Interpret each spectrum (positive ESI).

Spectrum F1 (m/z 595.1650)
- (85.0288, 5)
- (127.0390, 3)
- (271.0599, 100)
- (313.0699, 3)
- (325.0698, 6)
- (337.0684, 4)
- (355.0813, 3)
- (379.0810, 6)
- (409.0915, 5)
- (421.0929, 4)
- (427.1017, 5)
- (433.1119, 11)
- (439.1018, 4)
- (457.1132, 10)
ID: Composition C27H31O15+; not identified further. Estimated probability 1.00. Eluted at 3.3 min.

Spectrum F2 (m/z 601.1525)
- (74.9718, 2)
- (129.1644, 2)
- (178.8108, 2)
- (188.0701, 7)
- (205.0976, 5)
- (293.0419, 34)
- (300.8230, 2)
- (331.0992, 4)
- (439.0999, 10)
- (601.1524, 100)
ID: Composition C27H30NaO14+; not identified further. Estimated probability 0.99. Eluted at 3.3 min.
Ranked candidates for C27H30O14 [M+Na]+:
CC1OC(Oc2cc(O)c3c(=O)cc(-c4ccc(O)cc4)oc3c2)C(O)C(O)C1OC1OC(CO)C(O)C(O)C1O: 0.20
CC1OC(Oc2cc(O)c3c(=O)cc(-c4ccc(O)cc4)oc3c2)C(OC2OC(CO)C(O)C(O)C2O)C(O)C1O: 0.13
Cc1cc(OC2OC(CO)C(O)C(O)C2OC2OC(C)C(O)C(O)C2O)c2c(c1)C(=O)c1cc(O)cc(O)c1C2=O: 0.05
O=c1cc(-c2ccc(O)cc2)oc2cc(OC3OC(CO)C(O)C(O)C3OC3OCC(O)(CCO)C3O)cc(O)c12: 0.04
CC1OC(OCC2OC(Oc3cc(O)cc4c3C(=O)C(=Cc3ccc(O)cc3)O4)C(O)C(O)C2O)C(O)C(O)C1O: 0.03
none of these: 0.55

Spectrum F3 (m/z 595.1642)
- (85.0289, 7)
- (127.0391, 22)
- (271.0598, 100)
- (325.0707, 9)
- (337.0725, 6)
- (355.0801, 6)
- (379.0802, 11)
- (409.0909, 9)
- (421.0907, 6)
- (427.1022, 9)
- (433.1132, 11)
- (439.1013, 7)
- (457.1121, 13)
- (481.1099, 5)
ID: Composition C27H31O15+; not identified further. Estimated probability 1.00. Eluted at 3.3 min.

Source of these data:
Organism: Baptisia tinctoria
Mass spectrometer: Orbitrap Fusion
Study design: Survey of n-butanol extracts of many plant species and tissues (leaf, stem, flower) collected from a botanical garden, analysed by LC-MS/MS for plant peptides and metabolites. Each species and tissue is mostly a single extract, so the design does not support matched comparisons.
Sample metadata: setting: botanical garden, adult live plants; material: flower
Dataset: UM Matthaei botanical garden & Herbarium
Repository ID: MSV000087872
